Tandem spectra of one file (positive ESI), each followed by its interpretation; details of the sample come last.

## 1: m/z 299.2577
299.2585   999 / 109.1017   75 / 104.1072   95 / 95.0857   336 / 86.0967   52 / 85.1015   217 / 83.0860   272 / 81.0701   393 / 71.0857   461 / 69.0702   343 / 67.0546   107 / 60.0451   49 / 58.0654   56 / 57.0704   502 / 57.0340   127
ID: Formula only (level 4): ion C18H35O3+; adduct uncertain. RT 340 s.
Fragment ions: 57.0340 C3H5O+; 57.0704 C4H9+; 67.0546 C5H7+; 69.0702 C5H9+; 71.0857 C5H11+; 81.0701 C6H9+; 83.0860 C6H11+; 85.1015 C6H13+; 95.0857 C7H11+; 109.1017 C8H13+; 299.2585 C18H35O3+ precursor

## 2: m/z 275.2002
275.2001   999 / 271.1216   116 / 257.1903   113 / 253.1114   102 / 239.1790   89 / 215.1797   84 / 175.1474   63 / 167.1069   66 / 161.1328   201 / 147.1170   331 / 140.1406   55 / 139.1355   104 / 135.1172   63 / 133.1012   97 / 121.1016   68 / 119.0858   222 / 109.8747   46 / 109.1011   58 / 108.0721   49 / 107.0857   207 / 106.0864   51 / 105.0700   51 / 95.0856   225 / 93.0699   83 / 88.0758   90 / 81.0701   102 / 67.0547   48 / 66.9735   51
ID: Ion formula C18H27O2+; adduct and structure open. RT 343 s.
Fragment ions: 67.0547 C5H7+; 81.0701 C6H9+; 93.0699 C7H9+; 95.0856 C7H11+; 105.0700 C8H9+; 107.0857 C8H11+; 109.1011 C8H13+; 119.0858 C9H11+; 121.1016 C9H13+; 133.1012 C10H13+; 135.1172 C10H15+; 147.1170 C11H15+; 161.1328 C12H17+; 167.1069 C10H15O2+; 215.1797 C16H23+ loss of C2H4O2; 239.1790 C18H23+ loss of 2 H2O; 257.1903 C18H25O+ loss of H2O; 275.2001 C18H27O2+ precursor

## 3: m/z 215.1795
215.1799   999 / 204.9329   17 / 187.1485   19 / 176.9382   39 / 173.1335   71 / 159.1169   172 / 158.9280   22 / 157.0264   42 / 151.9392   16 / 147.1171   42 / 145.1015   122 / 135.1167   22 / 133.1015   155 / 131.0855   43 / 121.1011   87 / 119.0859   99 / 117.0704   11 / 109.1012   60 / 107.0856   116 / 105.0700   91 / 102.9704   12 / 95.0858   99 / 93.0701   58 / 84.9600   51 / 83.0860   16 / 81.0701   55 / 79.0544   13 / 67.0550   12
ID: Ion formula C16H23+; adduct and structure open. Possibly formed in the source. RT 343 s.
Fragment ions: 67.0550 C5H7+; 79.0544 C6H7+; 81.0701 C6H9+; 83.0860 C6H11+; 93.0701 C7H9+; 95.0858 C7H11+; 105.0700 C8H9+; 107.0856 C8H11+; 109.1012 C8H13+; 117.0704 C9H9+ loss of C7H14; 119.0859 C9H11+ loss of C7H12; 121.1011 C9H13+ loss of C7H10; 131.0855 C10H11+ loss of C6H12; 133.1015 C10H13+ loss of C6H10; 135.1167 C10H15+ loss of C6H8; 145.1015 C11H13+ loss of C5H10; 147.1171 C11H15+ loss of C5H8; 159.1169 C12H15+ loss of C4H8; 173.1335 C13H17+ loss of C3H6; 187.1485 C14H19+ loss of C2H4; 215.1799 C16H23+ precursor

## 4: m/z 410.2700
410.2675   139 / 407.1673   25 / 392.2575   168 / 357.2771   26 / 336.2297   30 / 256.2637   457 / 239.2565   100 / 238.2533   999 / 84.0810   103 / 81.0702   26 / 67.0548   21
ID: Best formula C26H35NO3 as [M+H]+; not identified further. RT 345 s.
Fragment ions: 84.0810 C5H10N+; 392.2575 C26H34NO2+ loss of H2O; 410.2675 C26H36NO3+ precursor

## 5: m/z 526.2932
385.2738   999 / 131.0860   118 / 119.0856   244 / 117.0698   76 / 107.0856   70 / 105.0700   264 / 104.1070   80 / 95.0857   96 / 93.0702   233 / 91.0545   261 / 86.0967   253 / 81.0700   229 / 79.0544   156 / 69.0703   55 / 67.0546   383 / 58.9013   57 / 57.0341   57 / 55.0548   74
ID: LPE 22:6, C27H44NO7P, [M+H]+; lysophosphatidylethanolamine by its class-specific fragments. RT 356 s.
Fragment ions: 55.0548 C4H7+; 57.0341 C3H5O+; 67.0546 C5H7+; 69.0703 C5H9+; 79.0544 C6H7+; 81.0700 C6H9+; 91.0545 C7H7+; 93.0702 C7H9+; 95.0857 C7H11+; 105.0700 C8H9+; 107.0856 C8H11+; 117.0698 C9H9+; 119.0856 C9H11+; 131.0860 C10H11+; 385.2738 C25H37O3+

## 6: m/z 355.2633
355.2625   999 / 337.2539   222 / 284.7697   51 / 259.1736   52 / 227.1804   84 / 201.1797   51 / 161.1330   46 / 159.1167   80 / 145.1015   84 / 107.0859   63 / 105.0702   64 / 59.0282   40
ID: Ion formula C24H35O2+; adduct and structure open. RT 357 s.
Fragment ions: 105.0702 C8H9+; 107.0859 C8H11+; 145.1015 C11H13+; 159.1167 C12H15+; 161.1330 C12H17+; 227.1804 C17H23+; 337.2539 C24H33O+ loss of H2O; 355.2625 C24H35O2+ precursor

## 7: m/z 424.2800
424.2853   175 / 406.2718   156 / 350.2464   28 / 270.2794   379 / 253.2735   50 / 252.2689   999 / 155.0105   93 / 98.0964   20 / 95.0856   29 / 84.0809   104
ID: Level 3: related to LPE O-16:1, with -CH2 (-14.0157 Da). That gives C20H42NO6P ([M+H]+). Likely change: one CH2 fewer (demethylated form or lower homolog). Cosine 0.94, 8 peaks. RT 364 s.
Fragment ions: 84.0809 C5H10N+; 95.0856 C7H11+; 98.0964 C6H12N+; 155.0105 C3H8O5P+; 252.2689 C17H34N+; 270.2794 C17H36NO+; 406.2718 C20H41NO5P+ loss of H2O; 424.2853 C20H43NO6P+ precursor

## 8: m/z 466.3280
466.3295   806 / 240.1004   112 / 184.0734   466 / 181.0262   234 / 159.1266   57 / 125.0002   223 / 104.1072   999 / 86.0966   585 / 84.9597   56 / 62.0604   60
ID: Ion C23H49NO6P+, likely [M+H]+ of C23H48NO6P; structure open. RT 367 s.
Fragment ions: 62.0604 C2H8NO+; 86.0966 C5H12N+; 104.1072 C5H14NO+; 125.0002 C2H6O4P+; 181.0262 C5H10O5P+; 184.0734 C5H15NO4P+; 240.1004 C8H19NO5P+; 466.3295 C23H49NO6P+ precursor

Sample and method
Species: Mus musculus
Mass spectrometer: Q Exactive
Sample metadata: material: caecum; method: reverse phase C18, positive ESI, Q Exactive; extract: methanol-water (1:1)
Dataset: ABX 3D Mouse Plates 1-16
MassIVE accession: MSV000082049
